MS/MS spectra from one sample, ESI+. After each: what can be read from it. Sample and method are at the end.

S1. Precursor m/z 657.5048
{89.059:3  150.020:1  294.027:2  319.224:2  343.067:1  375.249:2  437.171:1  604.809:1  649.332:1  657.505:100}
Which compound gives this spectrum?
Unknown. RT 350 s. Energy setting: 35.

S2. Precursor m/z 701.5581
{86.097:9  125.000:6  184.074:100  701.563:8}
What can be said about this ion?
[M+H]+ of SM 34:2;O2, C39H77N2O6P. RT 353 s. Energy setting: 35.
Fragment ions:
701.563: precursor
184.074: C12H10NO+
86.097: C5H12N+

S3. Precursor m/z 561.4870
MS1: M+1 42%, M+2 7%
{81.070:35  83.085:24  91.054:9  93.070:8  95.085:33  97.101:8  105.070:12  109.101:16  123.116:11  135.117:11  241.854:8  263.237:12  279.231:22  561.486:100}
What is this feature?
The ion is C36H65O4+. RT 354 s. Energy setting: 35.
Fragment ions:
561.486: precursor
279.231: C18H31O2+
135.117: C10H15+
123.116: C9H15+
109.101: C8H13+
105.070: C8H9+
97.101: C7H13+
95.085: C7H11+
93.070: C7H9+
91.054: C7H7+
83.085: C6H11+
81.070: C6H9+

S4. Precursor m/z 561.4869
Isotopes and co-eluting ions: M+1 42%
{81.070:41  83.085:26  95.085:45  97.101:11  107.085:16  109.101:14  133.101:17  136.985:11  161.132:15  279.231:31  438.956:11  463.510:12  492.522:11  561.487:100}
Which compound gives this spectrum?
The ion is C36H65O4+. RT 357 s. Energy setting: 35.
Fragment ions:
561.487: precursor
279.231: C18H31O2+
161.132: C12H17+
133.101: C10H13+
109.101: C8H13+
107.085: C8H11+
97.101: C7H13+
95.085: C7H11+
83.085: C6H11+
81.070: C6H9+

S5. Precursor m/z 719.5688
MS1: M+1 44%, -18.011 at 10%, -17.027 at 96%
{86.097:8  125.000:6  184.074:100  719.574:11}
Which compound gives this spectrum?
Likely formula C39H79N2O7P ([M+H]+, ion C39H80N2O7P+). RT 361 s. Energy setting: 35.
Fragment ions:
719.574: precursor
184.074: C12H10NO+
125.000: C2H6O4P+
86.097: C5H12N+

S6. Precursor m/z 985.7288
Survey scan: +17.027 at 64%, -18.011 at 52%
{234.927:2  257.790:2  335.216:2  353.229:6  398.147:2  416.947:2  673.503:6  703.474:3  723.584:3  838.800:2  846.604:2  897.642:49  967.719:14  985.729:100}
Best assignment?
Unassigned. RT 361 s. Energy setting: 35.

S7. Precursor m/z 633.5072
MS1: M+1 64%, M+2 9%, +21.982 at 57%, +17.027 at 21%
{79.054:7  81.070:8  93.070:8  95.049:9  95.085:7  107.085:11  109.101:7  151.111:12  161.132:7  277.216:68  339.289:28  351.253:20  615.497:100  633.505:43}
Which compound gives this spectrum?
The ion is C39H69O6+. Likely class: Glycerolipids. RT 362 s. Energy setting: 35.
Fragment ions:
633.505: precursor
615.497: C39H67O5+ (loss of H2O)
351.253: C21H35O4+
339.289: C21H39O3+
277.216: C18H29O2+
161.132: C12H17+
151.111: C10H15O+
109.101: C8H13+
107.085: C8H11+
95.085: C7H11+
95.049: C6H7O+
93.070: C7H9+
81.070: C6H9+
79.054: C6H7+

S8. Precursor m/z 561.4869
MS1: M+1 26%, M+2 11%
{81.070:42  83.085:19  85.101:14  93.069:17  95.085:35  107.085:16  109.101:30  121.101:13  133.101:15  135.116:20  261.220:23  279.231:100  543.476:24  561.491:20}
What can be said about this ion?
The ion is C36H65O4+. RT 363 s. Energy setting: 35.
Fragment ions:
561.491: precursor
543.476: C36H63O3+ (loss of H2O)
279.231: C18H31O2+
261.220: C18H29O+
135.116: C10H15+
133.101: C10H13+
121.101: C9H13+
109.101: C8H13+
107.085: C8H11+
95.085: C7H11+
93.069: C7H9+
85.101: C6H13+
83.085: C6H11+
81.070: C6H9+

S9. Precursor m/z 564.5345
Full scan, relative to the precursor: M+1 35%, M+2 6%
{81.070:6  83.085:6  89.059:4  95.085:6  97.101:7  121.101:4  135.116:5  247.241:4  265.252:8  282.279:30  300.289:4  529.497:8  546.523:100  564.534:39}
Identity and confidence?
The ion is C36H70NO3+. RT 365 s. Energy setting: 35.
Fragment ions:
564.534: precursor
546.523: C36H68NO2+ (loss of H2O)
529.497: C36H65O2+ (loss of H2O + NH3)
300.289: C18H38NO2+
282.279: C18H36NO+
265.252: C18H33O+
247.241: C18H31+
135.116: C10H15+
121.101: C9H13+
97.101: C7H13+
95.085: C7H11+
83.085: C6H11+
81.070: C6H9+

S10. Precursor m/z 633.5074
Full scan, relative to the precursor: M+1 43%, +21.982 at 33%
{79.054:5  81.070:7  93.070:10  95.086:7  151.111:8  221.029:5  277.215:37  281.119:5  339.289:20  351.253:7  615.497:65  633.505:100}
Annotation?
The ion is C39H69O6+. RT 365 s. Energy setting: 35.
Fragment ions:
633.505: precursor
615.497: C39H67O5+ (loss of H2O)
351.253: C21H35O4+
339.289: C21H39O3+
277.215: C18H29O2+
151.111: C10H15O+
95.086: C7H11+
93.070: C7H9+
81.070: C6H9+
79.054: C6H7+

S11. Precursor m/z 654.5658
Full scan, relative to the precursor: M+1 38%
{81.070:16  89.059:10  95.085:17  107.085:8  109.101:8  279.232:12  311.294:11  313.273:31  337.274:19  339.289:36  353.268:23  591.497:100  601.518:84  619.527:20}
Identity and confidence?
Likely formula C39H72O6 ([M+NH4]+, ion C39H76NO6+). RT 368 s. Energy setting: 35.
Fragment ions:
619.527: C39H71O5+ (loss of H2O + NH3)
601.518: C39H69O4+ (loss of 2 H2O + NH3)
591.497: C37H67O5+ (loss of C2H9NO)
353.268: C21H37O4+
339.289: C21H39O3+
337.274: C21H37O3+
313.273: C19H37O3+
311.294: C20H39O2+
279.232: C18H31O2+
109.101: C8H13+
107.085: C8H11+
95.085: C7H11+
81.070: C6H9+

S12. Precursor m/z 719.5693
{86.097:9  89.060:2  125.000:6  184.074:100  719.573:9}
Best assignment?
Likely formula C39H79N2O7P ([M+H]+, ion C39H80N2O7P+). RT 369 s. Energy setting: 35.
Fragment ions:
719.573: precursor
184.074: C12H10NO+
125.000: C2H6O4P+
86.097: C5H12N+

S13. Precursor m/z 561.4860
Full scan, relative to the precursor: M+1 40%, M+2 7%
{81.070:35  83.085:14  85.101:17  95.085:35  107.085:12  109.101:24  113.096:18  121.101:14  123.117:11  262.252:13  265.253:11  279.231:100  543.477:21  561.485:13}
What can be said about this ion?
The ion is C36H65O4+. RT 370 s. Energy setting: 35.
Fragment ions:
561.485: precursor
543.477: C36H63O3+ (loss of H2O)
279.231: C18H31O2+
265.253: C18H33O+
123.117: C9H15+
121.101: C9H13+
113.096: C7H13O+
109.101: C8H13+
107.085: C8H11+
95.085: C7H11+
85.101: C6H13+
83.085: C6H11+
81.070: C6H9+

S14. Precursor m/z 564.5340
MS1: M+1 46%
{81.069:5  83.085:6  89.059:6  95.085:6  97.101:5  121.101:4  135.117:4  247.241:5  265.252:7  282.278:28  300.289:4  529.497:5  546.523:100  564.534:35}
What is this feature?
The ion is C36H70NO3+. RT 371 s. Energy setting: 35.
Fragment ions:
564.534: precursor
546.523: C36H68NO2+ (loss of H2O)
529.497: C36H65O2+ (loss of H2O + NH3)
282.278: C18H36NO+
265.252: C18H33O+
247.241: C18H31+
135.117: C10H15+
97.101: C7H13+
95.085: C7H11+
83.085: C6H11+
81.069: C6H9+

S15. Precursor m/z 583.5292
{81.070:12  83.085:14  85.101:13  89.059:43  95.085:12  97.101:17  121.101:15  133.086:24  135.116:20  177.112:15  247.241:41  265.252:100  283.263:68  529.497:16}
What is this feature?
Likely formula C36H70O5 ([M+H]+, ion C36H71O5+). RT 372 s. Energy setting: 35.
Fragment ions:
529.497: C36H65O2+ (loss of 3 H2O)
283.263: C18H35O2+
265.252: C18H33O+
247.241: C18H31+
135.116: C10H15+
121.101: C9H13+
97.101: C7H13+
95.085: C7H11+
85.101: C6H13+
83.085: C6H11+
81.070: C6H9+

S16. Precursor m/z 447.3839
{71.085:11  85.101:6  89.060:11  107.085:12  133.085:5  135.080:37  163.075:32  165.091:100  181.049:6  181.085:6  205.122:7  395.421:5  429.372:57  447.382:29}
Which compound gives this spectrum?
Likely formula C29H50O3 ([M+H]+, ion C29H51O3+). RT 374 s. Energy setting: 35.
Chance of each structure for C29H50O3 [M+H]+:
38% Tocopherylquinone, CC1=C(C)C(=O)C(CCC(C)(O)CCCC(C)CCCC(C)CCCC(C)C)=C(C)C1=O
17% Cc1c(O)c(C)c2c(c1CO)OC(C)(CCCC(C)CCCC(C)CCCC(C)C)CC2
6% CC1=C(C)C2=C(CCC(C)(CCCC(C)CCCC(C)CCCC(C)C)O2)C(C)(O)C1=O
5% CC1=C(C)C2(O)OC(C)(CCCC(C)CCCC(C)CCCC(C)C)CCC2=C(C)C1=O
5% CCCCCCCCCCCCCCCCC1(C)CCC2=C(C)C(=O)C(C)=C(C)C2(O)O1
29% none of these
Fragment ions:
447.382: precursor
429.372: C29H49O2+ (loss of H2O)
205.122: C13H17O2+
181.085: C10H13O3+
165.091: C10H13O2+
163.075: C10H11O2+
135.080: C9H11O+
107.085: C8H11+
85.101: C6H13+
71.085: C5H11+

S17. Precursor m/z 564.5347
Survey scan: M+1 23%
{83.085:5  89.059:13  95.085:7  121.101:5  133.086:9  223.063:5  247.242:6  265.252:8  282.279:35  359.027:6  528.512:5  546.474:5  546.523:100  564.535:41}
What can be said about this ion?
The ion is C36H70NO3+. RT 374 s. Energy setting: 35.
Fragment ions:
564.535: precursor
546.523: C36H68NO2+ (loss of H2O)
528.512: C36H66NO+ (loss of 2 H2O)
282.279: C18H36NO+
265.252: C18H33O+
247.242: C18H31+
121.101: C9H13+
95.085: C7H11+
83.085: C6H11+

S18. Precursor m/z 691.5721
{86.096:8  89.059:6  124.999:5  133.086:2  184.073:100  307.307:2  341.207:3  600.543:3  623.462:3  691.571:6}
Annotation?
Likely formula C38H79N2O6P ([M+H]+, ion C38H80N2O6P+). Likely class: Sphingolipids. RT 374 s. Energy setting: 35.
Fragment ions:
691.571: precursor
184.073: C5H15NO4P+
124.999: C2H6O4P+
86.096: C5H12N+

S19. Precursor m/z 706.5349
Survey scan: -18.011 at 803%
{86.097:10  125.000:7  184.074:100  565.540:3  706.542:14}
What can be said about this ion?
Level 3: PC 30:0 | C38H76NO8P | [M+H]+. Only the total of carbons and double bonds is known. RT 378 s. Energy setting: 35.
Fragment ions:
706.542: precursor
184.074: C12H10NO+
125.000: C2H6O4P+
86.097: C5H12N+

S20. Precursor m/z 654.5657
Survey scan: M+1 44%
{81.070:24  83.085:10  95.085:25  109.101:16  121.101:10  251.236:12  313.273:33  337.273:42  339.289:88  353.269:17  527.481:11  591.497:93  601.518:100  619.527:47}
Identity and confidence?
The ion is C39H76NO6+. RT 379 s. Energy setting: 35.
Fragment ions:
619.527: C39H71O5+ (loss of H2O + NH3)
601.518: C39H69O4+ (loss of 2 H2O + NH3)
591.497: C37H67O5+ (loss of C2H9NO)
527.481: C36H63O2+
353.269: C21H37O4+
339.289: C21H39O3+
337.273: C21H37O3+
313.273: C19H37O3+
251.236: C17H31O+
121.101: C9H13+
109.101: C8H13+
95.085: C7H11+
83.085: C6H11+
81.070: C6H9+

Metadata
Instrument: Obitrap ID-X Tribrid
Run type: pooled QC
Method: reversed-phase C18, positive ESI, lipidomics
Sample: material: Bone
Project: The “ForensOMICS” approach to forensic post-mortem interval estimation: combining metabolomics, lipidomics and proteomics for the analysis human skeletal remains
